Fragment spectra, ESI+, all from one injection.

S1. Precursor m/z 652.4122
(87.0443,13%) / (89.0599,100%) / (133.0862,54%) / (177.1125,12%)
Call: Formula C28H58O15, ion [M+NH4]+. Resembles HO-PEG14-OH (OCCOCCOCCOCCOCCOCCOCCOCCOCCOCCOCCOCCOCCOCCO) but not peak for peak; possibly an isomer. It comes off at 3.1 min.
Peak formulas, by exact mass: 87.0443 = C4H7O2+; 89.0599 = C4H9O2+; 177.1125 = C8H17O4+

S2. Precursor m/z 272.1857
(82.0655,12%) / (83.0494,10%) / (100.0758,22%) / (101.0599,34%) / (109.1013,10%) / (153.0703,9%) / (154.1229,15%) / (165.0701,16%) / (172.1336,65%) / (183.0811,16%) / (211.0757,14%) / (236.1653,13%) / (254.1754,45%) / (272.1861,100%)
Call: The ion is C14H26NO4+. (p = 0.93). It comes off at 3.3 min.
Peak formulas, by exact mass: 82.0655 = C5H8N+ (loss of C9H18O4); 83.0494 = C5H7O+ (loss of C9H19NO3); 100.0758 = C5H10NO+ (loss of C9H16O3); 101.0599 = C5H9O2+ (loss of C9H17NO2); 109.1013 = C8H13+ (loss of C6H13NO4); 154.1229 = C9H16NO+ (loss of C5H10O3); 172.1336 = C9H18NO2+ (loss of C5H8O2); 236.1653 = C14H22NO2+ (loss of 2 H2O); 254.1754 = C14H24NO3+ (loss of H2O); 272.1861 = precursor

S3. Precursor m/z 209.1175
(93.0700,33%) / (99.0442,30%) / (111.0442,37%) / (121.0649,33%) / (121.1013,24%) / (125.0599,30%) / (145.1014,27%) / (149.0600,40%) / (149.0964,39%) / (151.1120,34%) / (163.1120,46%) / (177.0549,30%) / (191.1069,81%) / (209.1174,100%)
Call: The ion is C12H17O3+. (p = 0.99). It comes off at 3.5 min.
Peak formulas, by exact mass: 93.0700 = C7H9+ (loss of C5H8O3); 99.0442 = C5H7O2+ (loss of C7H10O); 111.0442 = C6H7O2+ (loss of C6H10O); 121.0649 = C8H9O+ (loss of C4H8O2); 125.0599 = C7H9O2+ (loss of C5H8O); 145.1014 = C11H13+ (loss of CH2O2 + H2O); 149.0600 = C9H9O2+ (loss of C3H8O); 149.0964 = C10H13O+ (loss of C2H4O2); 151.1120 = C10H15O+ (loss of C2H2O2); 163.1120 = C11H15O+ (loss of CH2O2); 191.1069 = C12H15O2+ (loss of H2O); 209.1174 = precursor

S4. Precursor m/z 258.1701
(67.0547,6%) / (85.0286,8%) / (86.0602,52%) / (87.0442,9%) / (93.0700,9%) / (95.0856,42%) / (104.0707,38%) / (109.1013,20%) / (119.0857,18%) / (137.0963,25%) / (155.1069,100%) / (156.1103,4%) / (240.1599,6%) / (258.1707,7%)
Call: Likely formula C13H23NO4 ([M+H]+, ion C13H24NO4+). (p = 0.89). It comes off at 3.7 min.
Peak formulas, by exact mass: 67.0547 = C5H7+ (loss of C8H17NO4); 85.0286 = C4H5O2+ (loss of C9H19NO2); 86.0602 = C4H8NO+ (loss of C9H16O3); 87.0442 = C4H7O2+ (loss of C9H17NO2); 93.0700 = C7H9+ (loss of C6H15NO4); 95.0856 = C7H11+ (loss of C6H13NO4); 104.0707 = C4H10NO2+ (loss of C9H14O2); 109.1013 = C8H13+ (loss of C5H11NO4); 119.0857 = C9H11+ (loss of C4H13NO4); 137.0963 = C9H13O+ (loss of C4H11NO3); 155.1069 = C9H15O2+ (loss of C4H9NO2); 240.1599 = C13H22NO3+ (loss of H2O); 258.1707 = precursor

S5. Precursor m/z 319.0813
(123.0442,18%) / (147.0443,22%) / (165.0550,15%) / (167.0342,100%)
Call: Level 3: related to the [M+H]+ ion of 3`,4,4`,5,7-Pentahydroxyflavan, Oc1cc(O)c2c(c1)OC(c1ccc(O)c(O)c1)CC2O, with +CO (+27.9949 Da). Ion C16H15O7+, neutral C16H14O7. Treat the relationship as a lead only. It comes off at 3.2 min.
Peak formulas, by exact mass: 123.0442 = C7H7O2+ (loss of C9H8O5); 147.0443 = C9H7O2+ (loss of C7H8O5); 165.0550 = C9H9O3+ (loss of C7H6O4); 167.0342 = C8H7O4+ (loss of C8H8O3)

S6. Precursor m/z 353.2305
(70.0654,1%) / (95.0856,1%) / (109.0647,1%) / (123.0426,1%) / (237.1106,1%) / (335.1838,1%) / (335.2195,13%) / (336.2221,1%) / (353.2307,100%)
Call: Likely formula C18H34O5 ([M+Na]+, ion C18H34NaO5+). (p = 0.97). It comes off at 3.3 min.
Peak formulas, by exact mass: 95.0856 = C7H11+; 109.0647 = C7H9O+; 123.0426 = C5H8NaO2+; 237.1106 = C11H18NaO4+ (loss of C7H16O); 335.2195 = C18H32NaO4+ (loss of H2O); 353.2307 = precursor

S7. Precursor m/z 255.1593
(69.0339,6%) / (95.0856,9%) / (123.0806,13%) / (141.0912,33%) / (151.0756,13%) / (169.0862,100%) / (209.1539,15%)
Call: The ion is C14H23O4+. (p = 1.00). It comes off at 3.6 min.
Peak formulas, by exact mass: 69.0339 = C4H5O+ (loss of C10H18O3); 95.0856 = C7H11+ (loss of C7H12O4); 123.0806 = C8H11O+ (loss of C6H12O3); 141.0912 = C8H13O2+ (loss of C6H10O2); 151.0756 = C9H11O2+ (loss of C5H12O2); 169.0862 = C9H13O3+ (loss of C5H10O); 209.1539 = C13H21O2+ (loss of CH2O2)

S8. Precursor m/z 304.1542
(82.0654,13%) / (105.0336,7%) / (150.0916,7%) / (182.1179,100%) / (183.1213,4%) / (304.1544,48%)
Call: Putatively Cocaine (C17H21NO4, [M+H]+): COC(=O)C1C(OC(=O)c2ccccc2)CC2CCC1N2C. It comes off at 3.1 min.
Peak formulas, by exact mass: 82.0654 = C5H8N+; 105.0336 = C7H5O+ benzoyl; 150.0916 = C9H12NO+ (loss of C8H10O3); 182.1179 = C10H16NO2+ from *C1CC2CCC(C1C(=O)OC)N2C; 304.1544 = precursor

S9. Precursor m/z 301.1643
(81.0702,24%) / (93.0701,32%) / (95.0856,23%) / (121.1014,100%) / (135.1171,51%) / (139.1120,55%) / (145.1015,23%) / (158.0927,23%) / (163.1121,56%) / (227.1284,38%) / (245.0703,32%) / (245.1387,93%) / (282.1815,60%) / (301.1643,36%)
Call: The ion is C15H25O6+. (p = 0.99). It comes off at 3.2 min.
Peak formulas, by exact mass: 81.0702 = C6H9+; 93.0701 = C7H9+; 95.0856 = C7H11+; 135.1171 = C10H15+ (loss of C5H10O6); 139.1120 = C9H15O+ (loss of C6H10O5); 145.1015 = C11H13+ (loss of C4H12O6); 163.1121 = C11H15O+ (loss of C4H10O5); 227.1284 = C12H19O4+ (loss of C3H6O2); 245.1387 = C12H21O5+ (loss of C3H4O); 301.1643 = precursor

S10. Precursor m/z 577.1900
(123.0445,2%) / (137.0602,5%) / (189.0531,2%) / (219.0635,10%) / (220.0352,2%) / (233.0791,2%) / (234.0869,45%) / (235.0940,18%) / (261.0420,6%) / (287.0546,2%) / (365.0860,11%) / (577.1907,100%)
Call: Likely formula C26H34O13 ([M+Na]+, ion C26H34NaO13+). (p = 0.96). It comes off at 3.1 min.
Ranked candidates for C26H34O13 [M+Na]+: COc1cc(C(=O)OCC2OC(Oc3c(OC)cc(CCCO)cc3OC)C(O)C(O)C2O)cc(OC)c1O (in silico), p=0.20; other, p=0.80
Peak formulas, by exact mass: 123.0445 = C7H7O2+; 137.0602 = C8H9O2+; 189.0531 = C9H10NaO3+; 219.0635 = C10H12NaO4+; 233.0791 = C11H14NaO4+; 234.0869 = C11H15NaO4+•; 235.0940 = C11H16NaO4+; 287.0546 = C15H11O6+; 577.1907 = precursor

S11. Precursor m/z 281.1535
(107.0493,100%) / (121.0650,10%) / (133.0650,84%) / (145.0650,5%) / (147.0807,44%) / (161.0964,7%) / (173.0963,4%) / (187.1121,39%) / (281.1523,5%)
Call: The ion is C19H21O2+. (p = 0.98). It comes off at 3.3 min.
Peak formulas, by exact mass: 107.0493 = C7H7O+ (loss of C12H14O); 121.0650 = C8H9O+ (loss of C11H12O); 133.0650 = C9H9O+ (loss of C10H12O); 145.0650 = C10H9O+ (loss of C9H12O); 147.0807 = C10H11O+ (loss of C9H10O); 161.0964 = C11H13O+ (loss of C8H8O); 173.0963 = C12H13O+ (loss of C7H8O); 187.1121 = C13H15O+ (loss of C6H6O); 281.1523 = precursor

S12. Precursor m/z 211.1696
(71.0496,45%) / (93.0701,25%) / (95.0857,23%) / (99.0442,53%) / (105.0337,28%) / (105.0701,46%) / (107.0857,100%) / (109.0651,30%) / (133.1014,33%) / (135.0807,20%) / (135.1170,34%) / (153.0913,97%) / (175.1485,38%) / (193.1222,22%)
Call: Likely formula C13H22O2 ([M+H]+, ion C13H23O2+). (p = 0.94). It comes off at 3.5 min.
Peak formulas, by exact mass: 71.0496 = C4H7O+ (loss of C9H16O); 93.0701 = C7H9+ (loss of C6H14O2); 95.0857 = C7H11+ (loss of C6H12O2); 99.0442 = C5H7O2+ (loss of C8H16); 105.0701 = C8H9+ (loss of C5H14O2); 107.0857 = C8H11+ (loss of C5H12O2); 109.0651 = C7H9O+ (loss of C6H14O); 135.1170 = C10H15+ (loss of C3H8O2); 153.0913 = C9H13O2+ (loss of C4H10); 175.1485 = C13H19+ (loss of 2 H2O)

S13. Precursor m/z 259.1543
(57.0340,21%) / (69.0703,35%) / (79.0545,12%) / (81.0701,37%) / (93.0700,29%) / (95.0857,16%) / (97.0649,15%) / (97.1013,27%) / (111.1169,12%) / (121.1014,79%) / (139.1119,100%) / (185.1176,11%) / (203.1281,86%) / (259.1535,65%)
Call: Best ion formula, uncertain: C13H23O5+. (p = 0.88). It comes off at 3.5 min.
Ranked candidates for C13H22O5 [M+H]+: 10-(oxiran-2-ylmethoxy)-10-oxodecanoic acid, O=C(O)CCCCCCCCC(=O)OCC1CO1, p=0.25; other, p=0.75
Peak formulas, by exact mass: 57.0340 = C3H5O+; 69.0703 = C5H9+ (loss of C8H14O5); 79.0545 = C6H7+ (loss of C7H16O5); 81.0701 = C6H9+ (loss of C7H14O5); 93.0700 = C7H9+ (loss of C6H14O5); 95.0857 = C7H11+ (loss of C6H12O5); 97.0649 = C6H9O+ (loss of C7H14O4); 97.1013 = C7H13+ (loss of C6H10O5); 111.1169 = C8H15+ (loss of C5H8O5); 139.1119 = C9H15O+ (loss of C4H8O4); 185.1176 = C10H17O3+ (loss of C3H6O2); 203.1281 = C10H19O4+ (loss of C3H4O); 259.1535 = precursor

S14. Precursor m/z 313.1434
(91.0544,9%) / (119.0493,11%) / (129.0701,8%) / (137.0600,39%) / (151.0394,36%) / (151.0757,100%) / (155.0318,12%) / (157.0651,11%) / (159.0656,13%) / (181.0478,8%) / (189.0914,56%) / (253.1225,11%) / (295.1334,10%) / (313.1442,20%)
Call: The ion is C19H21O4+. (p = 1.00). It comes off at 3.5 min.
Peak formulas, by exact mass: 91.0544 = C7H7+; 119.0493 = C8H7O+ (loss of C11H14O3); 129.0701 = C10H9+ (loss of C9H12O4); 137.0600 = C8H9O2+ (loss of C11H12O2); 151.0394 = C8H7O3+ (loss of C11H14O); 151.0757 = C9H11O2+ (loss of C10H10O2); 157.0651 = C11H9O+ (loss of C8H12O3); 159.0656 = C7H11O4+ (loss of C12H10); 189.0914 = C12H13O2+ (loss of C7H8O2); 253.1225 = C17H17O2+ (loss of C2H4O2); 295.1334 = C19H19O3+ (loss of H2O); 313.1442 = precursor

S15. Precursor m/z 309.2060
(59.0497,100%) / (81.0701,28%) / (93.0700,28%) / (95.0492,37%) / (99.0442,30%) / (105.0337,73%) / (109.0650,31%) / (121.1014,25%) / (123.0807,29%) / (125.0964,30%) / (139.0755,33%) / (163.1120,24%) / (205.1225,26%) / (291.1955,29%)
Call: The ion is C18H29O4+. (p = 0.99). It comes off at 3.4 min.
Peak formulas, by exact mass: 59.0497 = C3H7O+; 81.0701 = C6H9+; 93.0700 = C7H9+; 95.0492 = C6H7O+; 99.0442 = C5H7O2+; 105.0337 = C7H5O+; 109.0650 = C7H9O+; 123.0807 = C8H11O+ (loss of C10H18O3); 139.0755 = C8H11O2+ (loss of C10H18O2); 163.1120 = C11H15O+ (loss of C7H14O3); 205.1225 = C13H17O2+ (loss of C5H12O2); 291.1955 = C18H27O3+ (loss of H2O)

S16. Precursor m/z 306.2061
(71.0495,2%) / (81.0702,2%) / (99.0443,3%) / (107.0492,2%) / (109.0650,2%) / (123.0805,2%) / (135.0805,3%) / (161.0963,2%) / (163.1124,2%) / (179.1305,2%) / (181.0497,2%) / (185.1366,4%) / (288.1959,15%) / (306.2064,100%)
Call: The ion is C18H28NO3+. (p = 0.98). It comes off at 3.6 min.
Peak formulas, by exact mass: 71.0495 = C4H7O+; 81.0702 = C6H9+; 99.0443 = C5H7O2+; 107.0492 = C7H7O+ (loss of C11H21NO2); 109.0650 = C7H9O+ (loss of C11H19NO2); 123.0805 = C8H11O+ (loss of C10H17NO2); 135.0805 = C9H11O+ (loss of C9H17NO2); 161.0963 = C11H13O+ (loss of C7H15NO2); 163.1124 = C11H15O+ (loss of C7H13NO2); 179.1305 = C11H17NO+•; 288.1959 = C18H26NO2+ (loss of H2O); 306.2064 = precursor

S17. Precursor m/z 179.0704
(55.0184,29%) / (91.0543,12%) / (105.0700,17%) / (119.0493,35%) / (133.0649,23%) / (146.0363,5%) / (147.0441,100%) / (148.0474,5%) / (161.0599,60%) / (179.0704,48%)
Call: [M+H]+, C10H10O3, COc1cc(C=CC=O)ccc1O, Coniferyl aldehyde [level 2] Isomers are not excluded. It comes off at 3.1 min.
Peak formulas, by exact mass: 55.0184 = C3H3O+ (loss of C7H8O2); 91.0543 = C7H7+ benzyl/tropylium; 105.0700 = C8H9+ (loss of C2H2O3); 119.0493 = C8H7O+ (loss of C2H4O2); 133.0649 = C9H9O+ (loss of CH2O2); 147.0441 = C9H7O2+ coumaroyl acylium; 161.0599 = C10H9O2+ (loss of H2O); 179.0704 = precursor

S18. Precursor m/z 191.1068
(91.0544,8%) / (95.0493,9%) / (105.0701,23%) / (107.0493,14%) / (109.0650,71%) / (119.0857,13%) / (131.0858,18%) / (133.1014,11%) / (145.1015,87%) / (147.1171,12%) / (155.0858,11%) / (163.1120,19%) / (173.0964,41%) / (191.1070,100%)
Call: The ion is C12H15O2+. (p = 1.00). It comes off at 3.3 min.
Peak formulas, by exact mass: 91.0544 = C7H7+ (loss of C5H8O2); 95.0493 = C6H7O+ (loss of C6H8O); 105.0701 = C8H9+ (loss of C4H6O2); 107.0493 = C7H7O+ (loss of C5H8O); 109.0650 = C7H9O+ (loss of C5H6O); 119.0857 = C9H11+ (loss of C3H4O2); 131.0858 = C10H11+ (loss of C2H4O2); 145.1015 = C11H13+ (loss of CH2O2); 147.1171 = C11H15+ (loss of CO2); 155.0858 = C12H11+ (loss of 2 H2O); 163.1120 = C11H15O+ (loss of CO); 173.0964 = C12H13O+ (loss of H2O); 191.1070 = precursor

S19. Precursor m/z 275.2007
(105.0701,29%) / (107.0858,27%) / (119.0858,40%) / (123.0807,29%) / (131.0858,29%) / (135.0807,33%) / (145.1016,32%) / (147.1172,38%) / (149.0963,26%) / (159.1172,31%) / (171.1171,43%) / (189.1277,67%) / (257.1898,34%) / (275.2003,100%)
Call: The ion is C18H27O2+. (p = 1.00). It comes off at 3.5 min.
Peak formulas, by exact mass: 105.0701 = C8H9+ (loss of C10H18O2); 107.0858 = C8H11+ (loss of C10H16O2); 119.0858 = C9H11+ (loss of C9H16O2); 123.0807 = C8H11O+ (loss of C10H16O); 131.0858 = C10H11+ (loss of C8H16O2); 135.0807 = C9H11O+ (loss of C9H16O); 145.1016 = C11H13+ (loss of C7H14O2); 147.1172 = C11H15+ (loss of C7H12O2); 149.0963 = C10H13O+ (loss of C8H14O); 159.1172 = C12H15+ (loss of C6H12O2); 171.1171 = C13H15+ (loss of C5H12O2); 189.1277 = C13H17O+ (loss of C5H10O); 257.1898 = C18H25O+ (loss of H2O); 275.2003 = precursor

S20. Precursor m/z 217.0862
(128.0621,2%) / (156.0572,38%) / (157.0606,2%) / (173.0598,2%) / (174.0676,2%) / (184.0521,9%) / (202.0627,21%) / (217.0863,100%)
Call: The ion is C13H13O3+. (p = 1.00). It comes off at 3.2 min.
Peak formulas, by exact mass: 156.0572 = C11H8O+•; 173.0598 = C11H9O2+ (loss of C2H4O); 184.0521 = C12H8O2+•; 202.0627 = C12H10O3+•; 217.0863 = precursor

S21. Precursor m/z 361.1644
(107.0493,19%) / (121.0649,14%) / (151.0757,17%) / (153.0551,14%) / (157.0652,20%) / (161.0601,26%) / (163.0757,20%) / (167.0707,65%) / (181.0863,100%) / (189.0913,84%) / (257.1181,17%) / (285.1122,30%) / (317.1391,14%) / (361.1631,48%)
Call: The ion is C20H25O6+. (p = 1.00). It comes off at 3.5 min.
Peak formulas, by exact mass: 107.0493 = C7H7O+; 121.0649 = C8H9O+; 151.0757 = C9H11O2+; 153.0551 = C8H9O3+; 157.0652 = C11H9O+; 161.0601 = C10H9O2+; 163.0757 = C10H11O2+ (loss of C10H14O4); 167.0707 = C9H11O3+ (loss of C11H14O3); 181.0863 = C10H13O3+ (loss of C10H12O3); 189.0913 = C12H13O2+ (loss of C8H12O4); 257.1181 = C16H17O3+ (loss of C4H8O3); 285.1122 = C17H17O4+ (loss of C3H8O2); 317.1391 = C18H21O5+ (loss of C2H4O); 361.1631 = precursor

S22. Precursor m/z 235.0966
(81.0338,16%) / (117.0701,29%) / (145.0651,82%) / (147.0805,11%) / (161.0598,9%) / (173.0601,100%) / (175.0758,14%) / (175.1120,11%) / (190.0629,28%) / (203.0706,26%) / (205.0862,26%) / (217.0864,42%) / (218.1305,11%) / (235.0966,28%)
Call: Likely formula C13H14O4 ([M+H]+, ion C13H15O4+). (p = 0.76). It comes off at 3.2 min.
Peak formulas, by exact mass: 81.0338 = C5H5O+ (loss of C8H10O3); 117.0701 = C9H9+ (loss of C4H6O4); 145.0651 = C10H9O+ (loss of C3H6O3); 147.0805 = C10H11O+ (loss of C3H4O3); 161.0598 = C10H9O2+ (loss of C3H6O2); 173.0601 = C11H9O2+ (loss of C2H6O2); 175.0758 = C11H11O2+ (loss of C2H4O2); 190.0629 = C11H10O3+•; 203.0706 = C12H11O3+ (loss of CH4O); 205.0862 = C12H13O3+ (loss of CH2O); 217.0864 = C13H13O3+ (loss of H2O); 235.0966 = precursor

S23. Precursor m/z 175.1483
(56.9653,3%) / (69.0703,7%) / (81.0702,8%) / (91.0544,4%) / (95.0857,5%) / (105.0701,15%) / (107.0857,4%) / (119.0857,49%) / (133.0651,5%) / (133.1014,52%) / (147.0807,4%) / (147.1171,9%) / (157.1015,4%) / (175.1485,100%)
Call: The ion is C13H19+. (p = 1.00). It comes off at 3.3 min.
Ranked candidates for C13H20O [M+H-H2O]+: 2,5,5-trimethyl-1,3,6,7-tetrahydronaphthalen-2-ol, CC1(O)CC=C2C(=CCCC2(C)C)C1, p=0.12; CC1=CC2=CC(O)CC(C)(C)C2CC1 (in silico), p=0.03; other, p=0.85
Peak formulas, by exact mass: 69.0703 = C5H9+ (loss of C8H10); 81.0702 = C6H9+ (loss of C7H10); 91.0544 = C7H7+ (loss of C6H12); 95.0857 = C7H11+ (loss of C6H8); 105.0701 = C8H9+ (loss of C5H10); 107.0857 = C8H11+ (loss of C5H8); 119.0857 = C9H11+ (loss of C4H8); 147.1171 = C11H15+ (loss of C2H4); 175.1485 = precursor

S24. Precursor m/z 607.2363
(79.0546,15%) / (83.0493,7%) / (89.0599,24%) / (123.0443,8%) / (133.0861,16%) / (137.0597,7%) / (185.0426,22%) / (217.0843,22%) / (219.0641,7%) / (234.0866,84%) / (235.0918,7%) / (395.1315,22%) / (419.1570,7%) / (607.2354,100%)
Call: Likely formula C28H40O13 ([M+Na]+, ion C28H40NaO13+). Likely class: Lignan glycosides. (p = 0.97). It comes off at 3.3 min.
Ranked candidates for C28H40O13 [M+Na]+: COc1cc(C(OC2OC(CO)C(O)C(O)C2O)C(C)Oc2c(OC)cc(CCCO)cc2OC)cc(OC)c1O (in silico), p=0.08; COc1cc(CCCO)cc(OC)c1OC(CO)Cc1cc(OC)c(OC2OC(CO)C(O)C(O)C2O)c(OC)c1, p=0.04; other, p=0.88
Peak formulas, by exact mass: 79.0546 = C6H7+; 83.0493 = C5H7O+; 89.0599 = C4H9O2+; 123.0443 = C7H7O2+; 137.0597 = C8H9O2+; 185.0426 = C6H10NaO5+; 217.0843 = C11H14NaO3+; 219.0641 = C10H12NaO4+; 234.0866 = C11H15NaO4+•; 395.1315 = C17H24NaO9+; 419.1570 = C18H27O11+ (loss of C10H13NaO2); 607.2354 = precursor

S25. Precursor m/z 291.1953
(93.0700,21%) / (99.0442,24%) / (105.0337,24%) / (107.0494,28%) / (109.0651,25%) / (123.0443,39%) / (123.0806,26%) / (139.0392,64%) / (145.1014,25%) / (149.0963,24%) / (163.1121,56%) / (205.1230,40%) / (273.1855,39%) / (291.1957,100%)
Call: The ion is C18H27O3+. (p = 1.00). It comes off at 3.4 min.
Peak formulas, by exact mass: 93.0700 = C7H9+ (loss of C11H18O3); 99.0442 = C5H7O2+ (loss of C13H20O); 105.0337 = C7H5O+ (loss of C11H22O2); 107.0494 = C7H7O+ (loss of C11H20O2); 109.0651 = C7H9O+ (loss of C11H18O2); 123.0443 = C7H7O2+ (loss of C11H20O); 123.0806 = C8H11O+ (loss of C10H16O2); 139.0392 = C7H7O3+ (loss of C11H20); 145.1014 = C11H13+ (loss of C7H14O3); 149.0963 = C10H13O+ (loss of C8H14O2); 163.1121 = C11H15O+ (loss of C7H12O2); 205.1230 = C13H17O2+ (loss of C5H10O); 273.1855 = C18H25O2+ (loss of H2O); 291.1957 = precursor

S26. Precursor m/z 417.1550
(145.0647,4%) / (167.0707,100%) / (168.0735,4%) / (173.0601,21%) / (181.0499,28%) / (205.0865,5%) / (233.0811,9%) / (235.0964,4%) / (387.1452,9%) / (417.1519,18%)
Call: The ion is C22H25O8+. Likely class: Furanoid lignans. (p = 0.99). It comes off at 3.5 min.
Peak formulas, by exact mass: 145.0647 = C10H9O+; 167.0707 = C9H11O3+; 173.0601 = C11H9O2+; 181.0499 = C9H9O4+; 205.0865 = C12H13O3+; 233.0811 = C13H13O4+ (loss of C9H12O4); 235.0964 = C13H15O4+ (loss of C9H10O4); 387.1452 = C21H23O7+ (loss of CH2O); 417.1519 = precursor

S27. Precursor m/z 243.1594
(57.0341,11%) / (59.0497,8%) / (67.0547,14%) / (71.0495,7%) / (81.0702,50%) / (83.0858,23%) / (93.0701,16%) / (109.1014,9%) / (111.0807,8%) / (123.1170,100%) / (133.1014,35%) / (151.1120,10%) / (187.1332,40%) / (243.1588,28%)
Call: Likely formula C13H22O4 ([M+H]+, ion C13H23O4+). (p = 0.96). It comes off at 3.5 min.
Peak formulas, by exact mass: 57.0341 = C3H5O+ (loss of C10H18O3); 59.0497 = C3H7O+ (loss of C10H16O3); 67.0547 = C5H7+ (loss of C8H16O4); 71.0495 = C4H7O+ (loss of C9H16O3); 81.0702 = C6H9+ (loss of C7H14O4); 83.0858 = C6H11+ (loss of C7H12O4); 93.0701 = C7H9+ (loss of C6H14O4); 109.1014 = C8H13+ (loss of C5H10O4); 111.0807 = C7H11O+ (loss of C6H12O3); 123.1170 = C9H15+ (loss of C4H8O4); 151.1120 = C10H15O+ (loss of C3H8O3); 187.1332 = C10H19O3+ (loss of C3H4O); 243.1588 = precursor

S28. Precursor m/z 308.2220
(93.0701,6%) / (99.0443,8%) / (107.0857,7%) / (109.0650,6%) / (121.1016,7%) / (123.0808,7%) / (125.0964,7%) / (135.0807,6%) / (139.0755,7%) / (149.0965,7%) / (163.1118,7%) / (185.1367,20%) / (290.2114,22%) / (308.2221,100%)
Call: The ion is C18H30NO3+. (p = 0.99). It comes off at 3.5 min.
Peak formulas, by exact mass: 93.0701 = C7H9+; 99.0443 = C5H7O2+; 107.0857 = C8H11+; 109.0650 = C7H9O+ (loss of C11H21NO2); 123.0808 = C8H11O+ (loss of C10H19NO2); 135.0807 = C9H11O+ (loss of C9H19NO2); 139.0755 = C8H11O2+ (loss of C10H19NO); 149.0965 = C10H13O+ (loss of C8H17NO2); 163.1118 = C11H15O+ (loss of C7H15NO2); 290.2114 = C18H28NO2+ (loss of H2O); 308.2221 = precursor

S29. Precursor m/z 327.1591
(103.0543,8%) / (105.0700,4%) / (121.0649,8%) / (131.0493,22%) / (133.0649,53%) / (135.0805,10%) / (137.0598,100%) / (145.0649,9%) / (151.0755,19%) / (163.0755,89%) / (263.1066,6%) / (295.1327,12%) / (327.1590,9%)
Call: The ion is C20H23O4+. (p = 1.00). It comes off at 3.1 min.
Ranked candidates: Secoisolariciresinol, COc1cc(CC(CO)C(CO)Cc2ccc(O)c(OC)c2)ccc1O as [M+H-2H2O]+, p=0.30; COc1ccc2c(c1)CC(C1COc3ccc(OC)cc3C1)CO2 as [M+H]+, p=0.03; other, p=0.67
Peak formulas, by exact mass: 103.0543 = C8H7+; 105.0700 = C8H9+; 121.0649 = C8H9O+; 131.0493 = C9H7O+ (loss of C11H16O3); 133.0649 = C9H9O+ (loss of C11H14O3); 135.0805 = C9H11O+ (loss of C11H12O3); 137.0598 = C8H9O2+ (loss of C12H14O2); 145.0649 = C10H9O+ (loss of C10H14O3); 151.0755 = C9H11O2+ (loss of C11H12O2); 163.0755 = C10H11O2+ (loss of C10H12O2); 263.1066 = C18H15O2+ (loss of C2H8O2); 295.1327 = C19H19O3+ (loss of CH4O); 327.1590 = precursor

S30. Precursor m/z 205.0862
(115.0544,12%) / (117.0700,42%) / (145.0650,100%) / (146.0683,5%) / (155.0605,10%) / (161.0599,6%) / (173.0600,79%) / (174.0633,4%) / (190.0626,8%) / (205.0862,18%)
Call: The ion is C12H13O3+. (p = 1.00). It comes off at 3.2 min.
Peak formulas, by exact mass: 115.0544 = C9H7+ (loss of C3H6O3); 117.0700 = C9H9+ (loss of C3H4O3); 145.0650 = C10H9O+ (loss of C2H4O2); 161.0599 = C10H9O2+ (loss of C2H4O); 173.0600 = C11H9O2+ (loss of CH4O); 205.0862 = precursor

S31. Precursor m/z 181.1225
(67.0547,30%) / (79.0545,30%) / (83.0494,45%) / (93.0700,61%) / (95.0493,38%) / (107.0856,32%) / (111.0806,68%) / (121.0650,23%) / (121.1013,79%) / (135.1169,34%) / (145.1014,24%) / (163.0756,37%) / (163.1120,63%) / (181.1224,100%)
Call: The ion is C11H17O2+. (p = 1.00). It comes off at 3.5 min.
Peak formulas, by exact mass: 67.0547 = C5H7+ (loss of C6H10O2); 79.0545 = C6H7+ (loss of C5H10O2); 83.0494 = C5H7O+ (loss of C6H10O); 93.0700 = C7H9+ (loss of C4H8O2); 95.0493 = C6H7O+ (loss of C5H10O); 107.0856 = C8H11+ (loss of C3H6O2); 111.0806 = C7H11O+ (loss of C4H6O); 121.0650 = C8H9O+ (loss of C3H8O); 135.1169 = C10H15+ (loss of CH2O2); 145.1014 = C11H13+ (loss of 2 H2O); 163.1120 = C11H15O+ (loss of H2O); 181.1224 = precursor

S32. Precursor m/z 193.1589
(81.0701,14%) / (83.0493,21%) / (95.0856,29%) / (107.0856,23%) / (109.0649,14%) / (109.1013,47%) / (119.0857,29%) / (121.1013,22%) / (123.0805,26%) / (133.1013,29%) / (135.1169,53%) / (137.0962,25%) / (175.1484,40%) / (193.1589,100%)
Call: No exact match. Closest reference: 12-Hydroxy lauric acid, O=C(O)CCCCCCCCCCCO ([M+H-2H2O]+ 181.1587), shifted by +12.0000 (+C). That gives C13H21O+. The formula is firmer than the structure. It comes off at 3.2 min.
Peak formulas, by exact mass: 81.0701 = C6H9+ (loss of C7H12O); 83.0493 = C5H7O+ (loss of C8H14); 95.0856 = C7H11+ (loss of C6H10O); 107.0856 = C8H11+ (loss of C5H10O); 109.0649 = C7H9O+ (loss of C6H12); 109.1013 = C8H13+ (loss of C5H8O); 119.0857 = C9H11+ (loss of C4H10O); 123.0805 = C8H11O+ (loss of C5H10); 135.1169 = C10H15+ (loss of C3H6O); 137.0962 = C9H13O+ (loss of C4H8); 175.1484 = C13H19+ (loss of H2O); 193.1589 = precursor

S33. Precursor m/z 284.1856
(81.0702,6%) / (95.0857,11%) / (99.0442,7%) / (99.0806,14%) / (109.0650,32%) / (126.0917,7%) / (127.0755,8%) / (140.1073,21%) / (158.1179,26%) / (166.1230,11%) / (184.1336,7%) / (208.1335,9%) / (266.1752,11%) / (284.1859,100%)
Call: The ion is C15H26NO4+. (p = 1.00). It comes off at 3.6 min.
Peak formulas, by exact mass: 81.0702 = C6H9+; 95.0857 = C7H11+ (loss of C8H15NO4); 99.0442 = C5H7O2+ (loss of C10H19NO2); 99.0806 = C6H11O+ (loss of C9H15NO3); 109.0650 = C7H9O+ (loss of C8H17NO3); 126.0917 = C7H12NO+ (loss of C8H14O3); 127.0755 = C7H11O2+ (loss of C8H15NO2); 140.1073 = C8H14NO+ (loss of C7H12O3); 158.1179 = C8H16NO2+ (loss of C7H10O2); 166.1230 = C10H16NO+ (loss of C5H10O3); 184.1336 = C10H18NO2+ (loss of C5H8O2); 208.1335 = C12H18NO2+ (loss of C3H8O2); 266.1752 = C15H24NO3+ (loss of H2O); 284.1859 = precursor

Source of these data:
Acquired on: Q Exactive
Method: C18 RP-UHPLC Q Exactive positive
Run type: blank
Project: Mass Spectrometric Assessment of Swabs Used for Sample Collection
